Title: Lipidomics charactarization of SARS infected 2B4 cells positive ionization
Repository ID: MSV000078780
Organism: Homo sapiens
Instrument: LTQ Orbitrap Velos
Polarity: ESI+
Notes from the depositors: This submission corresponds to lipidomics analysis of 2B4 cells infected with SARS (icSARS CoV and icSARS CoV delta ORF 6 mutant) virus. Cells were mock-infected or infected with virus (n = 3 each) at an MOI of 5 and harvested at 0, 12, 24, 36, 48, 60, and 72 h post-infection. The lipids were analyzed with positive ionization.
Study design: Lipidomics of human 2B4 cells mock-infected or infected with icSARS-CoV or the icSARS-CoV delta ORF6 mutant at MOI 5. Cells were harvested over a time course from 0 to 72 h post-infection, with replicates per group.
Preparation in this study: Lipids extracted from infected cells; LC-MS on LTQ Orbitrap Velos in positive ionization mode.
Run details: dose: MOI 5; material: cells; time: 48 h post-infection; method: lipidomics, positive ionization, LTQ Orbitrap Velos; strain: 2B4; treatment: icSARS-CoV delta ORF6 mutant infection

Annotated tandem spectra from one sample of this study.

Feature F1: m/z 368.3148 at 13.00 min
133.0645 | 1.00 (C9H9O+),
333.2784 | 0.92 (C22H37O2+ (H2O + NH3 lost)),
134.0679 | 0.61,
351.2850 | 0.51,
106.0861 | 0.38,
270.2782 | 0.30 (C17H36NO+ (C5H6O2 lost)),
332.2276 | 0.25,
175.0750 | 0.25,
350.2166 | 0.22,
176.0779 | 0.21,
109.1011 | 0.19 (C8H13+),
350.2977 | 0.17,
288.2886 | 0.17 (C17H38NO2+ (C5H4O lost)),
121.1007 | 0.14 (C9H13+)
Annotation?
Composition C22H42NO3+; not identified further.

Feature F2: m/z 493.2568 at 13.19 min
135.0802 | 1.00 (C9H11O+),
209.1168 | 0.40 (C12H17O3+),
325.1794 | 0.19 (C21H25O3+),
173.0958 | 0.13 (C12H13O+),
191.1063 | 0.04,
107.0491 | 0.03,
493.2545 | 0.03 (C30H37O6+ precursor)
Annotation?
Likely formula C30H36O6 ([M+H]+, ion C30H37O6+). Class: Benzene and substituted derivatives.
Structure candidates for C30H36O6 [M+H]+, most likely first: C=C(C)c1ccc(OCC(O)COc2ccc(C(C)(C)c3ccc(OCC(O)CO)cc3)cc2)cc1 (in silico) (0.18); none of these (0.82)

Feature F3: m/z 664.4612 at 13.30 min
133.0856 | 1.00 (C6H13O3+),
277.2157 | 0.76 (C18H29O2+),
233.1896 | 0.44 (C16H25O+),
177.1118 | 0.23 (C8H17O4+),
165.0907 | 0.22 (C10H13O2+),
121.0646 | 0.19 (C8H9O+),
147.0800 | 0.15 (C10H11O+),
131.0700 | 0.10 (C6H11O3+),
209.1167 | 0.08 (C12H17O3+),
259.2048 | 0.07 (C18H27O+),
191.1062 | 0.06 (C12H15O2+),
321.2418 | 0.06 (C20H33O3+),
149.0956 | 0.05 (C10H13O+),
163.1114 | 0.04
Annotation?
Likely formula C34H62O11 ([M+NH4]+, ion C34H66NO11+). Class: Benzene and substituted derivatives.
Structure candidates for C34H62O11 [M+NH4]+, most likely first: Oxtoxynol-10, CC(C)(C)CC(C)(C)c1ccc(OCCOCCOCCOCCOCCOCCOCCOCCOCCOCCO)cc1 (0.47); CCCCCCCCc1ccc(OCCOCCOCCOCCOCCOCCOCCOCCOCCOCCO)cc1 (0.09); CCCCCC(C)(C)c1ccc(OCCOCCOCCOCCOCCOCCOCCOCCOCCOCCO)cc1 (0.03); none of these (0.41)

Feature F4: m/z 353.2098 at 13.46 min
353.2101 | 1.00 (C23H29O3+ precursor),
255.1374 | 0.12 (C17H19O2+ (C6H10O lost)),
297.1467 | 0.11 (C19H21O3+ (C4H8 lost)),
311.2000 | 0.11 (C21H27O2+ (C2H2O lost)),
335.1999 | 0.06 (C23H27O2+ (H2O lost)),
296.1401 | 0.03 (C19H20O3+•),
293.1895 | 0.03 (C21H25O+ (C2H4O2 lost)),
133.0645 | 0.03 (C9H9O+),
229.1216 | 0.02 (C15H17O2+),
269.1530 | 0.01 (C18H21O2+ (C5H8O lost)),
279.1344 | 0.01,
336.2982 | 0.01,
309.1838 | 0.01 (C21H25O2+ (C2H4O lost)),
245.1168 | 0.01 (C15H17O3+)
What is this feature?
Composition C23H29O3+; not identified further.

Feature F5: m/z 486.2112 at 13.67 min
401.1218 | 1.00 (C21H21O8+ (C5H11N lost)),
235.0961 | 0.54 (C13H15O4+),
469.1850 | 0.22 (C26H29O8+ (NH3 lost)),
383.1115 | 0.14 (C21H19O7+),
199.0747 | 0.11 (C13H11O2+),
149.0231 | 0.10 (C8H5O3+),
217.0853 | 0.09 (C13H13O3+),
303.1582 | 0.08 (C18H23O4+),
385.1257 | 0.02
Best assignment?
Ion formula probably C26H32NO8+.

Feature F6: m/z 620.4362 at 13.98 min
133.0857 | 1.00 (C6H13O3+),
277.2159 | 0.70 (C18H29O2+),
233.1898 | 0.46 (C16H25O+),
165.0908 | 0.25 (C10H13O2+),
121.0646 | 0.24 (C8H9O+),
177.1119 | 0.18 (C8H17O4+),
209.1168 | 0.18 (C12H17O3+),
173.0958 | 0.15 (C12H13O+),
251.1636 | 0.14 (C15H23O3+),
147.0801 | 0.14 (C10H11O+),
129.0544 | 0.12 (C6H9O3+),
111.0439 | 0.12 (C6H7O2+),
135.0801 | 0.11 (C9H11O+),
103.0389 | 0.10 (C4H7O3+)
Best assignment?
Likely formula C32H58O10 ([M+NH4]+, ion C32H62NO10+). Class: Benzene and substituted derivatives.
Structure candidates for C32H58O10 [M+NH4]+, most likely first: Igepal CA, CC(C)(C)CC(C)(C)c1ccc(OCCOCCOCCOCCOCCOCCOCCOCCOCCO)cc1 (0.44); CCCCCCCCc1ccc(OCCOCCOCCOCCOCCOCCOCCOCCOCCO)cc1 (0.14); none of these (0.42)

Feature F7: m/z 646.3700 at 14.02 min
135.0801 | 1.00 (C9H11O+),
209.1167 | 0.33 (C12H17O3+),
419.2205 | 0.20 (C27H31O4+),
493.2572 | 0.13 (C30H37O6+),
325.1794 | 0.08 (C21H25O3+),
251.1635 | 0.04 (C15H23O3+),
107.0490 | 0.02,
173.0955 | 0.02
Best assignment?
Likely formula C39H48O7 ([M+NH4]+, ion C39H52NO7+). Class: Benzene and substituted derivatives.
Structure candidates for C39H48O7 [M+NH4]+, most likely first: CC(C)OCC(O)COc1ccc(C(C)(C)c2ccc(OCC(O)COc3ccc(C(C)(C)c4ccc(O)cc4)cc3)cc2)cc1 (in silico) (0.14); CC(C)Oc1ccc(C(C)(C)c2ccc(OCC(O)COc3ccc(C(C)(C)c4ccc(OCC(O)CO)cc4)cc3)cc2)cc1 (in silico) (0.04); none of these (0.82)

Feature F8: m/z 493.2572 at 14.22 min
135.0802 | 1.00 (C9H11O+),
209.1168 | 0.37 (C12H17O3+),
325.1794 | 0.13 (C21H25O3+),
173.0958 | 0.12 (C12H13O+),
107.0490 | 0.04 (C7H7O+),
210.1203 | 0.03,
191.1063 | 0.03,
419.3120 | 0.02
Which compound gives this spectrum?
Likely formula C30H36O6 ([M+H]+, ion C30H37O6+). Class: Benzene and substituted derivatives.
Structure candidates for C30H36O6 [M+H]+, most likely first: C=C(C)c1ccc(OCC(O)COc2ccc(C(C)(C)c3ccc(OCC(O)CO)cc3)cc2)cc1 (in silico) (0.18); none of these (0.82)

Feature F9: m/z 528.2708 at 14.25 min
103.0389 | 1.00 (C4H7O3+),
387.2522 | 0.39 (C24H35O4+),
157.0494 | 0.29 (C7H9O4+),
131.0853 | 0.23 (C10H11+),
119.0854 | 0.17 (C9H11+),
145.1010 | 0.14 (C11H13+),
117.0698 | 0.13 (C9H9+),
159.1166 | 0.12 (C12H15+),
93.0699 | 0.12 (C7H9+),
95.0855 | 0.11 (C7H11+),
201.1636 | 0.11 (C15H21+),
107.0854 | 0.10 (C8H11+),
91.0542 | 0.10 (C7H7+),
328.2628 | 0.10 (C22H34NO+)
Best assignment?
Likely formula C26H42NO8P ([M+H]+, ion C26H43NO8P+). Class: Glycerophospholipids.

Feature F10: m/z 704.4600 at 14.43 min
184.0729 | 1.00 (C5H15NO4P+),
185.0763 | 0.14,
228.2026 | 0.11,
227.2007 | 0.08 (C14H27O2+),
149.0230 | 0.07 (C8H5O3+),
335.6819 | 0.05,
631.6686 | 0.05,
401.7735 | 0.05,
289.6970 | 0.05,
178.9050 | 0.05,
232.9021 | 0.05,
542.7078 | 0.05,
661.7304 | 0.04
What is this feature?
Level 3: PC O-32:8 | C40H66NO7P | [M+H]+.

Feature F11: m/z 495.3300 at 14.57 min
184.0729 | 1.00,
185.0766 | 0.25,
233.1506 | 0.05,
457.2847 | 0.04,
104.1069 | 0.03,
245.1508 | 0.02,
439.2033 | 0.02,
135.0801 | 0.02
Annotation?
Not annotated.

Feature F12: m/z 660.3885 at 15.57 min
135.0802 | 1.00 (C9H11O+),
419.2208 | 0.20 (C27H31O4+),
265.1795 | 0.16 (C16H25O3+),
325.1797 | 0.11 (C21H25O3+),
158.0809 | 0.05 (C7H12NO3+),
107.0490 | 0.03,
549.3197 | 0.02,
173.0960 | 0.02
Identity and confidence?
Likely formula C40H50O7 ([M+NH4]+, ion C40H54NO7+). Class: Benzene and substituted derivatives.
Structure candidates for C40H50O7 [M+NH4]+, most likely first: CCCCOCC(O)COc1ccc(C(C)(C)c2ccc(OCC(O)COc3ccc(C(C)(C)c4ccc(O)cc4)cc3)cc2)cc1 (in silico) (0.17); CC(C)COCC(O)COc1ccc(C(C)(C)c2ccc(OCC(O)COc3ccc(C(C)(C)c4ccc(O)cc4)cc3)cc2)cc1 (in silico) (0.03); none of these (0.80)

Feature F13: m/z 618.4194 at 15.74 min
291.2315 | 1.00 (C19H31O2+),
133.0857 | 0.73 (C6H13O3+),
247.2052 | 0.71 (C17H27O+),
165.0909 | 0.49 (C10H13O2+),
201.1120 | 0.46 (C10H17O4+),
121.0647 | 0.40 (C8H9O+),
147.0802 | 0.21 (C10H11O+),
209.1169 | 0.17 (C12H17O3+),
129.0545 | 0.16 (C6H9O3+),
183.1015 | 0.16 (C10H15O3+),
111.0441 | 0.14 (C6H7O2+),
177.1120 | 0.13 (C8H17O4+),
205.1069 | 0.13 (C9H17O5+),
255.1589 | 0.10 (C14H23O4+)
Identity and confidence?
Likely formula C32H56O10 ([M+NH4]+, ion C32H60NO10+).
Structure candidates for C32H56O10 [M+NH4]+, most likely first: CCCCCCCCCc1ccc(OCCOCCOCCOCCOCCOCCOCCOCCC(=O)O)cc1 (0.48); CCCCCCCCCc1ccc(OCCOCCOCCOCCOCCOCCOCCOCC(=O)OC)cc1 (0.06); none of these (0.46)

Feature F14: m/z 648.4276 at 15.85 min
103.0389 | 1.00 (C4H7O3+),
133.0857 | 0.39 (C6H13O3+),
291.2315 | 0.26 (C19H31O2+),
305.2471 | 0.26,
165.0909 | 0.20 (C10H13O2+),
247.2053 | 0.18 (C17H27O+),
121.0647 | 0.16 (C8H9O+),
261.2211 | 0.14,
147.0651 | 0.09 (C6H11O4+),
177.1120 | 0.09 (C8H17O4+),
147.0803 | 0.08 (C10H11O+),
209.1169 | 0.07 (C12H17O3+),
149.0960 | 0.04 (C10H13O+),
163.1116 | 0.04 (C11H15O+)
Best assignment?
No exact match. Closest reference: Nonoxynol-9, CCCCCCCCCc1ccc(OCCOCCOCCOCCOCCOCCOCCOCCOCCO)cc1 ([M+NH4]+ 634.4525), shifted by +13.9793 (+O -H2). Likely C33H58O11, observed as [M+NH4]+. Treat the relationship as a lead only.

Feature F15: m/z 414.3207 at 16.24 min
121.0646 | 1.00 (C8H9O+),
165.0907 | 0.44 (C10H13O2+),
133.0858 | 0.31,
271.1520 | 0.21,
147.0797 | 0.12 (C10H11O+),
209.1172 | 0.11 (C12H17O3+),
247.2063 | 0.06,
335.3038 | 0.05,
106.0460 | 0.05,
272.1191 | 0.05,
102.0784 | 0.04
Identity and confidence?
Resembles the [M+NH4]+ spectrum of MG 18:3 (m/z 370.2952); the precursor differs by +C2H4O. That gives C23H40O5 ([M+NH4]+). The link is tentative.

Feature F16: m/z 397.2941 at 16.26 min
121.0647 | 1.00 (C8H9O+),
165.0909 | 0.76 (C10H13O2+),
133.0857 | 0.42,
271.1535 | 0.35 (C14H23O5+),
247.2053 | 0.16 (C17H27O+),
209.1169 | 0.16 (C12H17O3+),
119.0854 | 0.15 (C9H11+),
291.2312 | 0.14 (C19H31O2+),
361.2704 | 0.13,
315.2285 | 0.12,
147.0802 | 0.11 (C10H11O+),
281.1272 | 0.07,
177.1118 | 0.06,
183.1013 | 0.05 (C10H15O3+)
Best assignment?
Likely formula C23H40O5 ([M+H]+, ion C23H41O5+).
Structure candidates for C23H40O5 [M+H]+, most likely first: nonoxynol 4, CCCCCCCCCc1ccc(OCCOCCOCCOCCO)cc1 (0.48); CCCCCCC(C)(C)c1ccc(OCCOCCOCCOCCO)cc1 (0.08); none of these (0.44)

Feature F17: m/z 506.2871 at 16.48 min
365.2679 | 1.00 (C22H37O4+),
95.0855 | 0.13 (C7H11+),
109.1010 | 0.08 (C8H13+),
123.1167 | 0.06 (C9H15+),
306.2787 | 0.05 (C20H36NO+),
121.1011 | 0.05 (C9H13+),
133.1010 | 0.04 (C10H13+),
263.2363 | 0.04 (C18H31O+),
107.0854 | 0.04,
93.0698 | 0.04,
135.1166 | 0.03,
137.1322 | 0.03,
161.1323 | 0.03,
175.1478 | 0.03
Which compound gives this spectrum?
Composition C24H45NO8P+; not identified further. Class: Glycerophospholipids.

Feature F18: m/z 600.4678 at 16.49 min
133.0857 | 1.00 (C6H13O3+),
177.1120 | 0.25 (C8H17O4+),
117.0909 | 0.11 (C6H13O2+),
257.2473 | 0.04 (C16H33O2+),
97.1012 | 0.04 (C7H13+),
111.1167 | 0.04,
131.0701 | 0.03,
113.1325 | 0.03,
184.0732 | 0.03,
99.1169 | 0.03,
221.1380 | 0.02,
169.1945 | 0.02,
489.2375 | 0.02
Identity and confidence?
Polidocanol, CCCCCCCCCCCCOCCOCCOCCOCCOCCOCCOCCOCCOCCO or a close isomer (C30H62O10, [M+NH4]+). Class: Organooxygen compounds.
Structure candidates for C30H62O10 [M+NH4]+, most likely first: Polidocanol, CCCCCCCCCCCCOCCOCCOCCOCCOCCOCCOCCOCCOCCO (0.91); none of these (0.09)

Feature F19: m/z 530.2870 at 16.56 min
103.0389 | 1.00 (C4H7O3+),
389.2670 | 0.40 (C24H37O4+),
157.0493 | 0.23 (C7H9O4+),
133.0857 | 0.21 (C6H13O3+),
203.1791 | 0.21 (C15H23+),
119.0854 | 0.19 (C9H11+),
291.2313 | 0.18 (C19H31O2+),
165.0908 | 0.17 (C10H13O2+),
133.1010 | 0.14 (C10H13+),
269.2260 | 0.11 (C20H29+),
121.0647 | 0.11 (C8H9O+),
95.0855 | 0.11 (C7H11+),
131.0853 | 0.11 (C10H11+),
359.2056 | 0.10
What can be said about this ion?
Composition C26H45NO8P+; not identified further. Class: Glycerophospholipids.

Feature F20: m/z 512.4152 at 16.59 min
133.0856 | 1.00 (C6H13O3+),
177.1118 | 0.24 (C8H17O4+),
327.2008 | 0.22 (C14H31O8+),
283.1747 | 0.06 (C12H27O7+),
239.1483 | 0.05 (C10H23O6+),
221.1379 | 0.03,
197.0804 | 0.02,
195.1224 | 0.02,
253.1424 | 0.02
What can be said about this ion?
Likely formula C26H54O8 ([M+NH4]+, ion C26H58NO8+). Class: Organooxygen compounds.
Structure candidates for C26H54O8 [M+NH4]+, most likely first: Dodecylheptaglycol, CCCCCCCCCCCCOCCOCCOCCOCCOCCOCCOCCO (0.34); CCCCCCCCCCC(C)OCCOCCOCCOCCOCCOCCOCCO (in silico) (0.04); CCCCCCCC(CCCC)OCCOCCOCCOCCOCCOCCOCCO (0.04); none of these (0.58)

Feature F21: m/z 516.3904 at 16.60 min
133.0857 | 1.00,
165.0908 | 0.88 (C10H13O2+),
103.0389 | 0.71 (C4H7O3+),
305.2469 | 0.64,
121.0647 | 0.59 (C8H9O+),
359.2057 | 0.47 (C18H31O7+),
209.1168 | 0.37 (C12H17O3+),
261.2209 | 0.35 (C18H29O+),
177.1118 | 0.23,
147.0802 | 0.14 (C10H11O+),
291.2314 | 0.11,
315.1793 | 0.10 (C16H27O6+),
247.2053 | 0.09 (C17H27O+),
271.1537 | 0.09 (C14H23O5+)
Which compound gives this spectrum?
Likely formula C28H50O7 ([M+NH4]+, ion C28H54NO7+).

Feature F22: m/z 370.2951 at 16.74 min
227.1274 | 1.00 (C12H19O4+),
165.0909 | 0.91 (C10H13O2+),
121.0647 | 0.64 (C8H9O+),
133.0856 | 0.26,
139.0753 | 0.09 (C8H11O2+),
209.1165 | 0.09,
300.8508 | 0.03,
183.1013 | 0.03,
205.8967 | 0.03,
195.8169 | 0.03,
328.4050 | 0.02,
160.0763 | 0.02,
358.3649 | 0.02
What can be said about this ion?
Likely formula C21H36O4 ([M+NH4]+, ion C21H40NO4+). Class: Phenol ethers.
Structure candidates for C21H36O4 [M+NH4]+, most likely first: CCCCCCC(C)(C)c1ccc(OCCOCCOCCO)cc1 (0.29); none of these (0.71)

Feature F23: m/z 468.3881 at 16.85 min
133.0857 | 1.00,
468.3880 | 0.32 (C24H54NO7+ precursor),
177.1120 | 0.18,
283.1750 | 0.13 (C12H27O7+),
432.3146 | 0.06,
367.2015 | 0.06,
385.3065 | 0.06,
195.1225 | 0.06 (C8H19O5+),
239.1484 | 0.05 (C10H23O6+),
368.2049 | 0.04,
184.0728 | 0.04,
332.2258 | 0.03,
151.0963 | 0.03
What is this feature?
Likely formula C24H50O7 ([M+NH4]+, ion C24H54NO7+). Class: Organooxygen compounds.
Structure candidates for C24H50O7 [M+NH4]+, most likely first: Hexaethylene glycol monododecyl ether, CCCCCCCCCCCCOCCOCCOCCOCCOCCOCCO (0.30); CCCCCCCCCCC(C)OCCOCCOCCOCCOCCOCCO (in silico) (0.07); CC(C)CC(C)CC(CC(C)C)OCCOCCOCCOCCOCCOCCO (0.07); none of these (0.56)

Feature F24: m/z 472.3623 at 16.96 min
315.1797 | 1.00 (C16H27O6+),
165.0907 | 0.91 (C10H13O2+),
133.0857 | 0.86,
121.0647 | 0.71 (C8H9O+),
209.1169 | 0.39 (C12H17O3+),
305.2471 | 0.37,
103.0388 | 0.33 (C4H7O3+),
261.2209 | 0.25,
177.1117 | 0.13,
147.0802 | 0.12 (C10H11O+),
436.3445 | 0.08,
271.1545 | 0.08 (C14H23O5+),
227.1275 | 0.07 (C12H19O4+),
270.2785 | 0.05 (C17H36NO+)
Annotation?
Likely formula C26H46O6 ([M+NH4]+, ion C26H50NO6+).
Structure candidates for C26H46O6 [M+NH4]+, most likely first: CCCCCCCCCCc1ccc(OCCOCCOCCOCCOCCO)cc1 (in silico) (0.15); none of these (0.85)

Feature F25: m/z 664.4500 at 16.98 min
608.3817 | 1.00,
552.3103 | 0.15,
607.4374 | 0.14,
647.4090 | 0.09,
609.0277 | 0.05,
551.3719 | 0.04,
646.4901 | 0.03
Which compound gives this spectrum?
No confident match or formula.

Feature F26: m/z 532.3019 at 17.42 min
391.2838 | 1.00 (C24H39O4+),
93.0699 | 0.16 (C7H9+),
95.0855 | 0.14 (C7H11+),
107.0854 | 0.12 (C8H11+),
121.1011 | 0.12 (C9H13+),
163.1478 | 0.09 (C12H19+),
109.1010 | 0.07 (C8H13+),
119.0854 | 0.07 (C9H11+),
135.1167 | 0.06 (C10H15+),
332.2944 | 0.06 (C22H38NO+),
105.0698 | 0.05 (C8H9+),
131.0853 | 0.05 (C10H11+),
133.1010 | 0.05 (C10H13+),
91.0543 | 0.04 (C7H7+)
Best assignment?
Composition C26H47NO8P+; not identified further. Class: Glycerophospholipids.

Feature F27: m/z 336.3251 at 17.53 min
319.2995 | 1.00 (C22H39O+ (NH3 lost)),
336.3260 | 0.81 (C22H42NO+ precursor),
301.2891 | 0.64 (C22H37+ (H2O + NH3 lost)),
95.0856 | 0.23 (C7H11+),
109.1012 | 0.23 (C8H13+),
123.1169 | 0.17 (C9H15+),
97.1013 | 0.16 (C7H13+),
135.1169 | 0.14 (C10H15+),
121.1013 | 0.12 (C9H13+),
149.1326 | 0.11 (C11H17+),
161.1324 | 0.10 (C12H17+),
114.0914 | 0.10 (C6H12NO+),
128.1070 | 0.10 (C7H14NO+),
137.1325 | 0.10 (C10H17+)
What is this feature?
Composition C22H42NO+; not identified further.

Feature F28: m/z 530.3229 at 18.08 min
389.3047 | 1.00 (C25H41O3+),
117.0545 | 0.26 (C5H9O3+),
103.0390 | 0.26 (C4H7O3+),
121.0648 | 0.25 (C8H9O+),
95.0855 | 0.25 (C7H11+),
121.1011 | 0.22 (C9H13+),
93.0699 | 0.22 (C7H9+),
119.0854 | 0.18 (C9H11+),
107.0855 | 0.17 (C8H11+),
165.0909 | 0.14 (C10H13O2+),
91.0542 | 0.14 (C7H7+),
105.0699 | 0.14 (C8H9+),
109.1011 | 0.13 (C8H13+),
133.1010 | 0.13 (C10H13+)
Identity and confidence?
Lipid: LPE 22:4 (C27H48NO7P, [M+H]+). The chain is known only by its carbons and double bonds.

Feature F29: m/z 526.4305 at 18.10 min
133.0855 | 1.00,
177.1117 | 0.22,
327.2007 | 0.22 (C14H31O8+),
283.1744 | 0.06 (C12H27O7+),
239.1483 | 0.05 (C10H23O6+),
184.0727 | 0.05,
385.2720 | 0.04,
221.1377 | 0.03,
195.1220 | 0.02
What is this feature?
Likely formula C27H56O8 ([M+NH4]+, ion C27H60NO8+). Class: Organooxygen compounds.
Structure candidates for C27H56O8 [M+NH4]+, most likely first: CCCCCCCCCCCCCOCCOCCOCCOCCOCCOCCOCCO (0.17); CCCCCCCCCCCC(C)OCCOCCOCCOCCOCCOCCOCCO (in silico) (0.09); none of these (0.74)

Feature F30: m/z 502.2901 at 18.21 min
339.2888 | 1.00 (C21H39O3+),
164.0080 | 0.48 (C2H8NNaO4P+),
120.9660 | 0.46,
459.2472 | 0.39 (C21H41NaO7P+ (C2H5N lost)),
361.2708 | 0.12 (C21H38NaO3+),
145.9976 | 0.04,
195.0026 | 0.03,
265.2520 | 0.03,
133.0858 | 0.02
What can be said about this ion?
Likely formula C23H46NO7P ([M+Na]+, ion C23H46NNaO7P+). Class: Glycerophospholipids.
